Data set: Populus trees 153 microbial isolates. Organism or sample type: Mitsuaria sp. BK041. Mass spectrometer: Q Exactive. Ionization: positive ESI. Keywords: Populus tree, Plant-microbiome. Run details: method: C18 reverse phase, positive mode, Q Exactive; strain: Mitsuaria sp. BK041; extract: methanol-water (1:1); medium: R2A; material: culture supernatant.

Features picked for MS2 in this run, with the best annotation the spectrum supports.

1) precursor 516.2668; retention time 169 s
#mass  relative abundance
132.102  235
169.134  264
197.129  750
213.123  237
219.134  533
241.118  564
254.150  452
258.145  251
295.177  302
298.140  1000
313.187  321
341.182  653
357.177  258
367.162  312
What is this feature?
Likely formula C22H37N5O9 ([M+H]+, ion C22H38N5O9+). Class: Carboxylic acids and derivatives.
Peak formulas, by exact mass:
- m/z 367.162 C16H23N4O6+
- m/z 357.177 C15H25N4O6+
- m/z 341.182 C15H25N4O5+
- m/z 313.187 C14H25N4O4+
- m/z 298.140 C13H20N3O5+
- m/z 295.177 C14H23N4O3+
- m/z 258.145 C11H20N3O4+
- m/z 254.150 C12H20N3O3+
- m/z 241.118 C11H17N2O4+
- m/z 219.134 C9H19N2O4+
- m/z 213.123 C10H17N2O3+
- m/z 197.129 C10H17N2O2+
- m/z 169.134 C9H17N2O+
- m/z 132.102 C6H14NO2+

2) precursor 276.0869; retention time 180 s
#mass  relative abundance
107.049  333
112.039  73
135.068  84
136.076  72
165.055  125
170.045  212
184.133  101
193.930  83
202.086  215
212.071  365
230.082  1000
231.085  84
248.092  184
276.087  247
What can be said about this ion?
Ion formula C14H14NO5+; adduct and structure open. Class: Carboxylic acids and derivatives.
Peak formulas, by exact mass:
- m/z 276.087 C14H14NO5+ precursor
- m/z 248.092 C13H14NO4+ loss of CO
- m/z 230.082 C13H12NO3+ loss of CH2O2
- m/z 212.071 C13H10NO2+ loss of CH2O2 + H2O
- m/z 202.086 C12H12NO2+ loss of C2H2O3
- m/z 170.045 C7H8NO4+
- m/z 165.055 C9H9O3+
- m/z 136.076 C8H10NO+
- m/z 112.039 C5H6NO2+
- m/z 107.049 C7H7O+

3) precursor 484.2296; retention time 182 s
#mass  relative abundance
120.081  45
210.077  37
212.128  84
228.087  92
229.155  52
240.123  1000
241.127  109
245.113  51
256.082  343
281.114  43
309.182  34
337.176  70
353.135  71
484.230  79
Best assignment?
Likely formula C22H33N3O9 ([M+H]+, ion C22H34N3O9+).
Peak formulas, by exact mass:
- m/z 484.230 C22H34N3O9+ precursor
- m/z 353.135 C16H21N2O7+
- m/z 337.176 C17H25N2O5+
- m/z 281.114 C13H17N2O5+
- m/z 256.082 C11H14NO6+
- m/z 245.113 C10H17N2O5+
- m/z 240.123 C12H18NO4+
- m/z 229.155 C11H21N2O3+
- m/z 228.087 C10H14NO5+
- m/z 212.128 C11H18NO3+

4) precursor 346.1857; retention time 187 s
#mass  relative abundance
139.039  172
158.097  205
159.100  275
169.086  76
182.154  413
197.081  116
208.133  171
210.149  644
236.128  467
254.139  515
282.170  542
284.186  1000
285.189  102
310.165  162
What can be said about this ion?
Ion formula C16H28NO7+; adduct and structure open.
Peak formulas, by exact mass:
- m/z 310.165 C16H24NO5+ loss of 2 H2O
- m/z 284.186 C15H26NO4+ loss of CH2O3
- m/z 282.170 C15H24NO4+ loss of CH2O2 + H2O
- m/z 254.139 C13H20NO4+ loss of C3H8O3
- m/z 236.128 C13H18NO3+
- m/z 210.149 C12H20NO2+
- m/z 208.133 C12H18NO2+
- m/z 197.081 C10H13O4+
- m/z 182.154 C11H20NO+
- m/z 169.086 C9H13O3+
- m/z 158.097 C11H12N+
- m/z 139.039 C7H7O3+

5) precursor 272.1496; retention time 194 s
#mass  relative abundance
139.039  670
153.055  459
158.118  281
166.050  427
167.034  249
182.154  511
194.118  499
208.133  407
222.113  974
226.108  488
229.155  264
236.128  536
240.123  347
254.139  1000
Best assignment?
Likely formula C13H21NO5 ([M+H]+, ion C13H22NO5+).
Peak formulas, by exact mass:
- m/z 254.139 C13H20NO4+ loss of H2O
- m/z 240.123 C12H18NO4+ loss of CH4O
- m/z 236.128 C13H18NO3+ loss of 2 H2O
- m/z 226.108 C11H16NO4+ loss of C2H6O
- m/z 222.113 C12H16NO3+ loss of CH6O2
- m/z 208.133 C12H18NO2+ loss of CH2O2 + H2O
- m/z 194.118 C11H16NO2+ loss of C2H6O3
- m/z 182.154 C11H20NO+ loss of C2H2O4
- m/z 158.118 C8H16NO2+
- m/z 153.055 C8H9O3+
- m/z 139.039 C7H7O3+

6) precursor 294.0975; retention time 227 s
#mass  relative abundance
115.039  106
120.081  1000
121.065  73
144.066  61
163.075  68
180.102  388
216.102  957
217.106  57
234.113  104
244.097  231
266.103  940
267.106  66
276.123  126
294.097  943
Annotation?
Likely formula C14H15NO6 ([M+H]+, ion C14H16NO6+).
Peak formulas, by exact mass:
- m/z 294.097 C14H16NO6+ precursor
- m/z 266.103 C13H16NO5+ loss of CO
- m/z 216.102 C13H14NO2+ loss of CH2O4
- m/z 180.102 C10H14NO2+
- m/z 163.075 C10H11O2+
- m/z 144.066 C6H10NO3+
- m/z 121.065 C8H9O+
- m/z 115.039 C5H7O3+

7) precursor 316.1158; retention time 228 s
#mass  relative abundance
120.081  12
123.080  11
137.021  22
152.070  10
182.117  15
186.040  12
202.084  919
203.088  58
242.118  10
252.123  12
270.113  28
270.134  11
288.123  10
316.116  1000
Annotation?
Likely formula C15H19NO5 ([M+Na]+, ion C15H19NNaO5+).
Peak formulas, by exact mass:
- m/z 316.116 C15H19NNaO5+ precursor
- m/z 202.084 C10H13NNaO2+

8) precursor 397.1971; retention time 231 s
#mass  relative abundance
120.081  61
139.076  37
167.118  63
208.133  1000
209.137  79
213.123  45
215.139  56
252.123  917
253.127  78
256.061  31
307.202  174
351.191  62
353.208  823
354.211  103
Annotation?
Likely formula C19H28N2O7 ([M+H]+, ion C19H29N2O7+). Class: Carboxylic acids and derivatives.
Peak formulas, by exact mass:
- m/z 353.208 C18H29N2O5+ loss of CO2
- m/z 351.191 C18H27N2O5+ loss of CH2O2
- m/z 307.202 C17H27N2O3+ loss of C2H2O4
- m/z 252.123 C13H18NO4+
- m/z 215.139 C10H19N2O3+
- m/z 213.123 C10H17N2O3+
- m/z 208.133 C12H18NO2+
- m/z 167.118 C9H15N2O+

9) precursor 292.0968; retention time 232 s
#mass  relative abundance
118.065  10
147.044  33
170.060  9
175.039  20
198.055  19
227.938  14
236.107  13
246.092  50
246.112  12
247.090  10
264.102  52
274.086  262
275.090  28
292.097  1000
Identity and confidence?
Likely formula C18H13NO3 ([M+H]+, ion C18H14NO3+).
Peak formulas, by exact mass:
- m/z 292.097 C18H14NO3+ precursor
- m/z 274.086 C18H12NO2+ loss of H2O
- m/z 264.102 C17H14NO2+ loss of CO
- m/z 246.092 C17H12NO+ loss of CH2O2
- m/z 236.107 C16H14NO+ loss of C2O2
- m/z 198.055 C12H8NO2+ loss of C6H6O
- m/z 175.039 C10H7O3+
- m/z 147.044 C9H7O2+

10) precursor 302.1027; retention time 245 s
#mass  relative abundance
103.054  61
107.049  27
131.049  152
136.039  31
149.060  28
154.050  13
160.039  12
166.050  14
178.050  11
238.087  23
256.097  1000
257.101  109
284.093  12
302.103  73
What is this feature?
Likely formula C16H15NO5 ([M+H]+, ion C16H16NO5+). Class: Carboxylic acids and derivatives.
Peak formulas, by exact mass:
- m/z 302.103 C16H16NO5+ precursor
- m/z 256.097 C15H14NO3+ loss of CH2O2
- m/z 131.049 C9H7O+
- m/z 103.054 C8H7+
Structure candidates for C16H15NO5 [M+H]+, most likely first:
- O=C(O)c1ccc(O)c(NC(Cc2ccccc2)C(=O)O)c1 (0.14)
- not listed (0.86)

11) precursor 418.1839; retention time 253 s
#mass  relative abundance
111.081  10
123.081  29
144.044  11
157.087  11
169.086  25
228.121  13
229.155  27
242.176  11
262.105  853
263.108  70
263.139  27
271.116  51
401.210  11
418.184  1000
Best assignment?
Likely formula C20H29NO7 ([M+Na]+, ion C20H29NNaO7+). Class: Carboxylic acids and derivatives. This ion alone may not settle the call.
Peak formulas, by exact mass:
- m/z 418.184 C20H29NNaO7+ precursor
- m/z 271.116 C11H20NaO6+
- m/z 262.105 C12H17NNaO4+

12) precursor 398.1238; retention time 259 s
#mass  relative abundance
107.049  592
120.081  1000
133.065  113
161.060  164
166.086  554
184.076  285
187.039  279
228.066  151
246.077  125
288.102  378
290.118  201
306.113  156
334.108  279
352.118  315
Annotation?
Ion formula C21H20NO7+; adduct and structure open. Class: Carboxylic acids and derivatives.
Peak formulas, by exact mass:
- m/z 352.118 C20H18NO5+ loss of CH2O2
- m/z 334.108 C20H16NO4+ loss of CH2O2 + H2O
- m/z 306.113 C19H16NO3+ loss of C2H4O4
- m/z 290.118 C19H16NO2+
- m/z 288.102 C19H14NO2+
- m/z 246.077 C13H12NO4+
- m/z 228.066 C13H10NO3+
- m/z 187.039 C11H7O3+
- m/z 184.076 C12H10NO+
- m/z 166.086 C9H12NO2+
- m/z 161.060 C10H9O2+
- m/z 133.065 C9H9O+
- m/z 107.049 C7H7O+

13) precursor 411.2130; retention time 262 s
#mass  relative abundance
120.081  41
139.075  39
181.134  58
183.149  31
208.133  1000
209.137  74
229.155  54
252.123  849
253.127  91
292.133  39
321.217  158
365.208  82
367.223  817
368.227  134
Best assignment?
Likely formula C20H30N2O7 ([M+H]+, ion C20H31N2O7+). Class: Carboxylic acids and derivatives.
Peak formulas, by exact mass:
- m/z 367.223 C19H31N2O5+ loss of CO2
- m/z 365.208 C19H29N2O5+ loss of CH2O2
- m/z 321.217 C18H29N2O3+ loss of C2H2O4
- m/z 252.123 C13H18NO4+
- m/z 229.155 C11H21N2O3+
- m/z 208.133 C12H18NO2+
- m/z 181.134 C10H17N2O+

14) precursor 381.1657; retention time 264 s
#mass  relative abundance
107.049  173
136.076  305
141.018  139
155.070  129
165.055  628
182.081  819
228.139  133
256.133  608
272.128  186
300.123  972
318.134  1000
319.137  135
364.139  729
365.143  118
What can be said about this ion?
Likely formula C18H21NO7 ([M+NH4]+, ion C18H25N2O7+). Class: Carboxylic acids and derivatives.
Peak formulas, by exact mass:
- m/z 364.139 C18H22NO7+ loss of NH3
- m/z 318.134 C17H20NO5+ loss of CH5NO2
- m/z 300.123 C17H18NO4+ loss of CH7NO3
- m/z 272.128 C16H18NO3+
- m/z 256.133 C16H18NO2+
- m/z 228.139 C15H18NO+
- m/z 182.081 C9H12NO3+
- m/z 165.055 C9H9O3+
- m/z 155.070 C8H11O3+
- m/z 141.018 C6H5O4+
- m/z 136.076 C8H10NO+
- m/z 107.049 C7H7O+

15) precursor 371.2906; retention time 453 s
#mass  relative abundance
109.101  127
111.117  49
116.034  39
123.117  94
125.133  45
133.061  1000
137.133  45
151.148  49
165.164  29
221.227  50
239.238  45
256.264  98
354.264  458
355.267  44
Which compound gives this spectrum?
[M+H]+ of C20H38N2O4; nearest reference CCCCCCCCCCCCCCCC(=O)NC(CC(N)=O)C(=O)O, or a close isomer. Chain isomers are possible.
Peak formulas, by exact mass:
- m/z 354.264 C20H36NO4+ loss of NH3
- m/z 256.264 C16H34NO+
- m/z 239.238 C16H31O+
- m/z 221.227 C16H29+
- m/z 165.164 C12H21+
- m/z 151.148 C11H19+
- m/z 137.133 C10H17+
- m/z 133.061 C4H9N2O3+
- m/z 123.117 C9H15+
- m/z 116.034 C4H6NO3+
- m/z 111.117 C8H15+
- m/z 109.101 C8H13+

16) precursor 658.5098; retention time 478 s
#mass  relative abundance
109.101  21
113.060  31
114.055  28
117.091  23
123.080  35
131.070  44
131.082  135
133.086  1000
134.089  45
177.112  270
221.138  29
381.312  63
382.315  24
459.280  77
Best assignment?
Likely formula C33H68O11 ([M+NH4]+, ion C33H72NO11+). Class: Organooxygen compounds.
Peak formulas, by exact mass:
- m/z 459.280 C20H43O11+
- m/z 177.112 C8H17O4+
- m/z 133.086 C6H13O3+
- m/z 131.070 C6H11O3+
Structure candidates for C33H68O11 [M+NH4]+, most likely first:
- CC(C)CCCCCCCCCCOCCOCCOCCOCCOCCOCCOCCOCCOCCOCCO (0.24)
- C13-Alcohol-10-ethoxylate, CCCCCCCCCCCCCOCCOCCOCCOCCOCCOCCOCCOCCOCCOCCO (0.20)
- not listed (0.56)
